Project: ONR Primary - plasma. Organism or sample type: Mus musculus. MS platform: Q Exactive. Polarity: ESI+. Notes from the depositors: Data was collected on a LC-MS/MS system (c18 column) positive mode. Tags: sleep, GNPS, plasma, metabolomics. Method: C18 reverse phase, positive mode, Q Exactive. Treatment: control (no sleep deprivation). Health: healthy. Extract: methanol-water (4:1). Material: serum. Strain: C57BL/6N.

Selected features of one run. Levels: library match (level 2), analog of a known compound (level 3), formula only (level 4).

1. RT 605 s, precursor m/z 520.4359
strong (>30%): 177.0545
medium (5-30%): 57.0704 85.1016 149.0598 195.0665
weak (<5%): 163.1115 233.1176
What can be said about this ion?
Likely formula C32H54O4 ([M+NH4]+, ion C32H58NO4+).
Peak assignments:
  m/z 57.0704 C4H9+
  m/z 85.1016 C6H13+
  m/z 149.0598 C9H9O2+
  m/z 163.1115 C11H15O+
  m/z 177.0545 C10H9O3+
  m/z 233.1176 C14H17O3+

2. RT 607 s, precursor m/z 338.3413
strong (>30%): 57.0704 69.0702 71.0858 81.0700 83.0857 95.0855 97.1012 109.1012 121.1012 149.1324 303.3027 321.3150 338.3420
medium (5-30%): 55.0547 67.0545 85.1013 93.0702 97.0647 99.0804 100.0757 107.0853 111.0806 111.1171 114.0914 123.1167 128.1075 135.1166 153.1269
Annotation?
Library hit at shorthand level: FA 22:1 amide | C22H43NO | [M+H]+. Compound class: fatty acid amide.
Peak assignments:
  m/z 55.0547 C4H7+
  m/z 57.0704 C4H9+
  m/z 67.0545 C5H7+
  m/z 69.0702 C5H9+
  m/z 71.0858 C5H11+
  m/z 81.0700 C6H9+
  m/z 83.0857 C6H11+
  m/z 85.1013 C6H13+
  m/z 93.0702 C7H9+
  m/z 95.0855 C7H11+
  m/z 97.0647 C6H9O+
  m/z 97.1012 C7H13+
  m/z 100.0757 C5H10NO+
  m/z 107.0853 C8H11+
  m/z 109.1012 C8H13+
  m/z 111.0806 C7H11O+
  m/z 111.1171 C8H15+
  m/z 114.0914 C6H12NO+
  m/z 121.1012 C9H13+
  m/z 123.1167 C9H15+
  m/z 128.1075 C7H14NO+
  m/z 135.1166 C10H15+
  m/z 149.1324 C11H17+
  m/z 321.3150 C22H41O+ loss of NH3
  m/z 338.3420 C22H44NO+ precursor

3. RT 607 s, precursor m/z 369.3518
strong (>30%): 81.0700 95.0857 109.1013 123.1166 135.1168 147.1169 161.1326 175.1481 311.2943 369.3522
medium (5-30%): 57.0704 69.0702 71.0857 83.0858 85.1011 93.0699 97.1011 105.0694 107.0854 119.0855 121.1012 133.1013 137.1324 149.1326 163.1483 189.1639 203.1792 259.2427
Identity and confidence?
Ion formula C27H45+; adduct and structure open. Class: Steroids and steroid derivatives.
Peak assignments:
  m/z 57.0704 C4H9+
  m/z 69.0702 C5H9+
  m/z 71.0857 C5H11+
  m/z 81.0700 C6H9+
  m/z 83.0858 C6H11+
  m/z 85.1011 C6H13+
  m/z 93.0699 C7H9+
  m/z 95.0857 C7H11+
  m/z 97.1011 C7H13+
  m/z 105.0694 C8H9+
  m/z 107.0854 C8H11+
  m/z 109.1013 C8H13+
  m/z 119.0855 C9H11+
  m/z 121.1012 C9H13+
  m/z 123.1166 C9H15+
  m/z 133.1013 C10H13+
  m/z 135.1168 C10H15+
  m/z 137.1324 C10H17+
  m/z 147.1169 C11H15+
  m/z 149.1326 C11H17+
  m/z 161.1326 C12H17+
  m/z 163.1483 C12H19+
  m/z 175.1481 C13H19+
  m/z 189.1639 C14H21+
  m/z 203.1792 C15H23+
  m/z 259.2427 C19H31+
  m/z 369.3522 C27H45+ precursor

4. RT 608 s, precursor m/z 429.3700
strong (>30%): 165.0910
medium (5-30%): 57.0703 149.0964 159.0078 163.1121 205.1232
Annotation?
Ion formula C29H49O2+; adduct and structure open. Class: Prenol lipids.
Structure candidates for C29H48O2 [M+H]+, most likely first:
  Cc1c(C)c2c(c(C)c1O)CCC(C)(C=CCC(C)CCCC(C)CCCC(C)C)O2 0.26
  something else 0.74
Peak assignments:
  m/z 57.0703 C4H9+
  m/z 149.0964 C10H13O+
  m/z 163.1121 C11H15O+
  m/z 165.0910 C10H13O2+
  m/z 205.1232 C13H17O2+

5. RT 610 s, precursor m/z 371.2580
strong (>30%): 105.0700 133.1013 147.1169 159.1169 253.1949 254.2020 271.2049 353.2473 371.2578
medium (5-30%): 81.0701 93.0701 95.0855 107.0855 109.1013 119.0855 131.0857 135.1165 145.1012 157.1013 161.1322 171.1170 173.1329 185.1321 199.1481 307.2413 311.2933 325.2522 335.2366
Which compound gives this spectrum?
Ion formula C24H35O3+; adduct and structure open. Class: Steroids and steroid derivatives.
Peak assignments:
  m/z 81.0701 C6H9+
  m/z 93.0701 C7H9+
  m/z 95.0855 C7H11+
  m/z 105.0700 C8H9+
  m/z 107.0855 C8H11+
  m/z 109.1013 C8H13+
  m/z 119.0855 C9H11+
  m/z 131.0857 C10H11+
  m/z 133.1013 C10H13+
  m/z 135.1165 C10H15+
  m/z 145.1012 C11H13+
  m/z 147.1169 C11H15+
  m/z 157.1013 C12H13+
  m/z 159.1169 C12H15+
  m/z 161.1322 C12H17+
  m/z 171.1170 C13H15+
  m/z 173.1329 C13H17+
  m/z 185.1321 C14H17+
  m/z 199.1481 C15H19+
  m/z 253.1949 C19H25+
  m/z 254.2020 C19H26+•
  m/z 271.2049 C19H27O+
  m/z 307.2413 C23H31+ loss of CH2O2 + H2O
  m/z 325.2522 C23H33O+ loss of CH2O2
  m/z 335.2366 C24H31O+ loss of 2 H2O
  m/z 353.2473 C24H33O2+ loss of H2O
  m/z 371.2578 C24H35O3+ precursor

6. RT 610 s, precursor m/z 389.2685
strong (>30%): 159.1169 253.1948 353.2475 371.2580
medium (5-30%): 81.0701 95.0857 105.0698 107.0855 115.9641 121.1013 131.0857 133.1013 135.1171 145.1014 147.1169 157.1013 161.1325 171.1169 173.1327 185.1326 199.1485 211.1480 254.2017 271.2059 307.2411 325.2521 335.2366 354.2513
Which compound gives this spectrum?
Ion formula C24H37O4+; adduct and structure open.
Peak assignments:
  m/z 81.0701 C6H9+
  m/z 95.0857 C7H11+
  m/z 105.0698 C8H9+
  m/z 107.0855 C8H11+
  m/z 121.1013 C9H13+
  m/z 131.0857 C10H11+
  m/z 133.1013 C10H13+
  m/z 135.1171 C10H15+
  m/z 145.1014 C11H13+
  m/z 147.1169 C11H15+
  m/z 157.1013 C12H13+
  m/z 159.1169 C12H15+
  m/z 161.1325 C12H17+
  m/z 171.1169 C13H15+
  m/z 173.1327 C13H17+
  m/z 185.1326 C14H17+
  m/z 199.1485 C15H19+
  m/z 211.1480 C16H19+
  m/z 253.1948 C19H25+
  m/z 271.2059 C19H27O+
  m/z 307.2411 C23H31+ loss of CH6O4
  m/z 325.2521 C23H33O+ loss of CH2O2 + H2O
  m/z 335.2366 C24H31O+ loss of 3 H2O
  m/z 353.2475 C24H33O2+ loss of 2 H2O
  m/z 371.2580 C24H35O3+ loss of H2O

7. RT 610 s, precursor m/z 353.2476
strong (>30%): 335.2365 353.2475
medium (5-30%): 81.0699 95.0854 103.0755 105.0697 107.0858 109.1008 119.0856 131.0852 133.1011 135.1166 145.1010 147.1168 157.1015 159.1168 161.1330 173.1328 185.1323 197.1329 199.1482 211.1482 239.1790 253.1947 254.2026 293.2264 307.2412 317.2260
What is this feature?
Ion formula C24H33O2+; adduct and structure open. Class: Steroids and steroid derivatives.
Peak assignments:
  m/z 81.0699 C6H9+
  m/z 95.0854 C7H11+
  m/z 103.0755 C5H11O2+
  m/z 105.0697 C8H9+
  m/z 107.0858 C8H11+
  m/z 109.1008 C8H13+
  m/z 119.0856 C9H11+
  m/z 131.0852 C10H11+
  m/z 133.1011 C10H13+
  m/z 135.1166 C10H15+
  m/z 145.1010 C11H13+
  m/z 147.1168 C11H15+
  m/z 157.1015 C12H13+
  m/z 159.1168 C12H15+
  m/z 161.1330 C12H17+
  m/z 173.1328 C13H17+
  m/z 185.1323 C14H17+
  m/z 197.1329 C15H17+
  m/z 199.1482 C15H19+
  m/z 211.1482 C16H19+
  m/z 239.1790 C18H23+
  m/z 253.1947 C19H25+
  m/z 254.2026 C19H26+•
  m/z 293.2264 C22H29+ loss of C2H4O2
  m/z 307.2412 C23H31+ loss of CH2O2
  m/z 317.2260 C24H29+ loss of 2 H2O
  m/z 335.2365 C24H31O+ loss of H2O
  m/z 353.2475 C24H33O2+ precursor

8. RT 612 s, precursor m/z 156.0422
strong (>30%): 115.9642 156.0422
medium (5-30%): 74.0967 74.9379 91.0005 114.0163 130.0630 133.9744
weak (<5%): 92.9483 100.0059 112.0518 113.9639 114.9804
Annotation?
No confident match or formula.

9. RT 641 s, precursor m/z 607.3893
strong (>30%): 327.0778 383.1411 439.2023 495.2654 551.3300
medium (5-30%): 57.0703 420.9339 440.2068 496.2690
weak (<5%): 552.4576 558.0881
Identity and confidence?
Likely formula C38H55O4P ([M+H]+, ion C38H56O4P+). Class: Organic phosphoric acids and derivatives.
Structure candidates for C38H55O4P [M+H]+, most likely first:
  CC(C)(C)c1ccc(OP(=O)(Oc2ccc(C(C)(C)C)cc2C(C)(C)C)Oc2ccc(C(C)(C)C)cc2C(C)(C)C)cc1 (in silico) 0.15
  (2-tert-butylphenyl) bis(2,4-ditert-butylphenyl) phosphate, CC(C)(C)c1ccc(OP(=O)(Oc2ccccc2C(C)(C)C)Oc2ccc(C(C)(C)C)cc2C(C)(C)C)c(C(C)(C)C)c1 0.14
  something else 0.71
Peak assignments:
  m/z 57.0703 C4H9+
  m/z 327.0778 C18H16O4P+
  m/z 383.1411 C22H24O4P+
  m/z 439.2023 C26H32O4P+
  m/z 495.2654 C30H40O4P+
  m/z 551.3300 C34H48O4P+ loss of C4H8

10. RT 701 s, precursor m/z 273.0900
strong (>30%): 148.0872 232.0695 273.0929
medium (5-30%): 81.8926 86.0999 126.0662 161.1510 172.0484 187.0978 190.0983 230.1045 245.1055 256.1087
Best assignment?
Not annotated.

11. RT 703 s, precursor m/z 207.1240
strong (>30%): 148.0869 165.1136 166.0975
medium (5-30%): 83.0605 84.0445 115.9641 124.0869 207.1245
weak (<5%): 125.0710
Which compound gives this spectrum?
Ion formula C10H15N4O+; adduct and structure open.
Peak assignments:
  m/z 83.0605 C4H7N2+
  m/z 84.0445 C4H6NO+
  m/z 124.0869 C6H10N3+ loss of C4H5NO
  m/z 125.0710 C6H9N2O+ loss of C4H6N2
  m/z 148.0869 C8H10N3+ loss of C2H5NO
  m/z 165.1136 C8H13N4+ loss of C2H2O
  m/z 166.0975 C8H12N3O+ loss of C2H3N
  m/z 207.1245 C10H15N4O+ precursor

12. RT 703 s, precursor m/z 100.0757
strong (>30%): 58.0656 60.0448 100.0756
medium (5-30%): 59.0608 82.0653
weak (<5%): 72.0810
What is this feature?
Ion formula C5H10NO+; adduct and structure open.
Peak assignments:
  m/z 58.0656 C3H8N+ loss of C2H2O
  m/z 60.0448 C2H6NO+ loss of C3H4
  m/z 72.0810 C4H10N+ loss of CO
  m/z 82.0653 C5H8N+ loss of H2O
  m/z 100.0756 C5H10NO+ precursor

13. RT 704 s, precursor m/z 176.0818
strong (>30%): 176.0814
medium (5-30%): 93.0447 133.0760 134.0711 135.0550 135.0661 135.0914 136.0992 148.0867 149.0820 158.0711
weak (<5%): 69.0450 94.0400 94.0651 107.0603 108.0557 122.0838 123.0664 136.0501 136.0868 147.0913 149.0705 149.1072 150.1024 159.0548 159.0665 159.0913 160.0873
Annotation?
Ion formula C9H10N3O+; adduct and structure open.
Peak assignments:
  m/z 69.0450 C3H5N2+
  m/z 93.0447 C5H5N2+ loss of C4H5NO
  m/z 94.0400 C4H4N3+ loss of C5H6O
  m/z 94.0651 C6H8N+ loss of C3H2N2O
  m/z 107.0603 C6H7N2+ loss of C3H3NO
  m/z 108.0557 C5H6N3+ loss of C4H4O
  m/z 122.0838 C7H10N2+•
  m/z 133.0760 C8H9N2+ loss of HNCO
  m/z 134.0711 C7H8N3+ loss of C2H2O
  m/z 135.0550 C7H7N2O+ loss of C2H3N
  m/z 136.0501 C6H6N3O+ loss of C3H4
  m/z 148.0867 C8H10N3+ loss of CO
  m/z 149.0705 C8H9N2O+ loss of HCN
  m/z 158.0711 C9H8N3+ loss of H2O
  m/z 159.0548 C9H7N2O+ loss of NH3
  m/z 176.0814 C9H10N3O+ precursor

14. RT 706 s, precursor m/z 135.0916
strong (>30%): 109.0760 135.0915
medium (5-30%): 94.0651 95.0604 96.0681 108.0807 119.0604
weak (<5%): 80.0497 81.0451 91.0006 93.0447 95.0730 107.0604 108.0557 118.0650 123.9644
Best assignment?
Ion formula C8H11N2+; adduct and structure open.
Peak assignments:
  m/z 80.0497 C5H6N+ loss of C3H5N
  m/z 81.0451 C4H5N2+ loss of C4H6
  m/z 93.0447 C5H5N2+ loss of C3H6
  m/z 94.0651 C6H8N+ loss of C2H3N
  m/z 95.0604 C5H7N2+ loss of C3H4
  m/z 107.0604 C6H7N2+ loss of C2H4
  m/z 108.0807 C7H10N+ loss of HCN
  m/z 109.0760 C6H9N2+ loss of C2H2
  m/z 118.0650 C8H8N+ loss of NH3
  m/z 119.0604 C7H7N2+ loss of CH4
  m/z 135.0915 C8H11N2+ precursor

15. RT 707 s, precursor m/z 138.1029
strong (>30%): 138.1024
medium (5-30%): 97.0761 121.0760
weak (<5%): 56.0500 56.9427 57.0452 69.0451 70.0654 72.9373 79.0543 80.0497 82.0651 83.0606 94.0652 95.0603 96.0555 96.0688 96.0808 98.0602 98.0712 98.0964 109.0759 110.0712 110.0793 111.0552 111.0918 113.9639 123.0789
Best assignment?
Ion formula C7H12N3+; adduct and structure open.
Peak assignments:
  m/z 56.0500 C3H6N+ loss of C4H6N2
  m/z 57.0452 C2H5N2+ loss of C5H7N
  m/z 69.0451 C3H5N2+ loss of C4H7N
  m/z 70.0654 C4H8N+ loss of C3H4N2
  m/z 79.0543 C6H7+ loss of CH5N3
  m/z 80.0497 C5H6N+ loss of C2H6N2
  m/z 82.0651 C5H8N+ loss of C2H4N2
  m/z 83.0606 C4H7N2+ loss of C3H5N
  m/z 94.0652 C6H8N+ loss of CH4N2
  m/z 95.0603 C5H7N2+ loss of C2H5N
  m/z 96.0555 C4H6N3+ loss of C3H6
  m/z 96.0808 C6H10N+ loss of CH2N2
  m/z 97.0761 C5H9N2+ loss of C2H3N
  m/z 98.0712 C4H8N3+ loss of C3H4
  m/z 98.0964 C6H12N+ loss of CN2
  m/z 109.0759 C6H9N2+ loss of CH3N
  m/z 110.0712 C5H8N3+ loss of C2H4
  m/z 111.0918 C6H11N2+ loss of HCN
  m/z 121.0760 C7H9N2+ loss of NH3
  m/z 138.1024 C7H12N3+ precursor
